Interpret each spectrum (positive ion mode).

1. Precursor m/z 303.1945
strong (>30%): 257.189 [C18H25O+ (loss of CH2O2)] 303.195 [C19H27O3+ (precursor)]
medium (5-30%): 229.195 [C17H25+ (loss of C2H2O3)] 239.179 [C18H23+ (loss of CH2O2 + H2O)] 273.184 [C18H25O2+ (loss of CH2O)] 285.184 [C19H25O2+ (loss of H2O)]
weak (<5%): 149.096 [C10H13O+] 178.087 180.102 247.132 [C15H19O3+ (loss of C4H8)]
ID: The ion is C19H27O3+. Estimated probability 1.00. Elutes at 12.3 min.

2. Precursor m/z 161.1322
strong (>30%): 161.132 [C12H17+ (precursor)]
medium (5-30%): 79.054 [C6H7+ (loss of C6H10)] 81.070 [C6H9+ (loss of C6H8)] 91.054 [C7H7+ (loss of C5H10)] 93.070 [C7H9+ (loss of C5H8)] 105.070 [C8H9+ (loss of C4H8)] 119.085 [C9H11+ (loss of C3H6)] 133.065 133.101 [C10H13+ (loss of C2H4)]
weak (<5%): 67.054 [C5H7+ (loss of C7H10)]
ID: The ion is C12H17+. Estimated probability 0.99. Elutes at 12.2 min.

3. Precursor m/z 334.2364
strong (>30%): 158.117 [C8H16NO2+] 334.237 [C20H32NO3+ (precursor)]
medium (5-30%): 101.060 [C5H9O2+] 118.086 [C5H12NO2+] 119.085 [C9H11+]
weak (<5%): 100.076 [C5H10NO+]
ID: The ion is C20H32NO3+. Estimated probability 1.00. Elutes at 12.1 min.

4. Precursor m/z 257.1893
strong (>30%): 257.189 [C18H25O+ (precursor)]
medium (5-30%): 135.080 [C9H11O+] 155.085 [C12H11+] 211.148 [C16H19+ (loss of C2H6O)] 227.179 [C17H23+ (loss of CH2O)] 229.195 [C17H25+ (loss of CO)] 239.179 [C18H23+ (loss of H2O)]
weak (<5%): 107.085 [C8H11+] 141.070 [C11H9+] 213.164 [C16H21+ (loss of C2H4O)]
ID: The ion is C18H25O+. Estimated probability 1.00. Possibly an in-source product of scan 1. Elutes at 12.3 min.

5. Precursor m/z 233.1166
strong (>30%): 191.106 [C12H15O2+ (loss of C2H2O)] 233.117 [C14H17O3+ (precursor)]
medium (5-30%): 137.060 [C8H9O2+ (loss of C6H8O)] 177.091 [C11H13O2+ (loss of C3H4O)] 187.148 189.091 [C12H13O2+ (loss of C2H4O)] 205.122 [C13H17O2+ (loss of CO)] 205.158 215.107 [C14H15O2+ (loss of H2O)] 215.143
ID: The ion is C14H17O3+. Estimated probability 0.99. Elutes at 12.3 min.

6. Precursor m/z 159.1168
strong (>30%): 117.070 [C9H9+ (loss of C3H6)] 159.117 [C12H15+ (precursor)]
medium (5-30%): 91.054 [C7H7+ (loss of C5H8)] 117.959 131.085 [C10H11+ (loss of C2H4)] 131.118
weak (<5%): 55.935 128.951 135.970 144.093
ID: The ion is C12H15+. Possibly formed in the source. Estimated probability 0.99. Elutes at 12.2 min.

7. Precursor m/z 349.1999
strong (>30%): 257.189 [C18H25O+ (loss of C2H4O4)] 285.184 [C19H25O2+ (loss of CH2O2 + H2O)] 303.195 [C19H27O3+ (loss of CH2O2)] 349.199 [C20H29O5+ (precursor)]
medium (5-30%): 331.190 [C20H27O4+ (loss of H2O)]
weak (<5%): 109.101 148.076 239.179 273.160 285.153
ID: C20H29O5+; most likely C20H28O5 as [M+H]+. No structure assigned. Estimated probability 0.95. Elutes at 12.3 min.
Candidates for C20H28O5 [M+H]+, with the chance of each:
  Gibberellin A53, C=C1CC23CC1(O)CCC2C1(C)CCCC(C)(C(=O)O)C1C3C(=O)O: 14%
  C=C1C(=O)OC23CCC4C(C)(C(=O)O)CCCC4(C)C2CCC1(O)C3: 9%
  something else: 77%

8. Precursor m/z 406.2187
strong (>30%): 406.220 [C20H33NNaO6+ (precursor)]
medium (5-30%): 293.137 346.198 [C18H29NNaO4+ (loss of C2H4O2)]
weak (<5%): 152.806 199.055
ID: The ion is C20H33NNaO6+. Estimated probability 0.93. Elutes at 12.2 min.

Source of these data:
Species: Homo sapiens
Sample metadata: extract: wet; method: LC-MS/MS positive, data-dependent MS2 setting IE2; treatment: omnivore diet; material: stool
Title: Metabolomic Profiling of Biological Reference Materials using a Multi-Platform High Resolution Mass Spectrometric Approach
Tags: Metabolomics, Biofluid
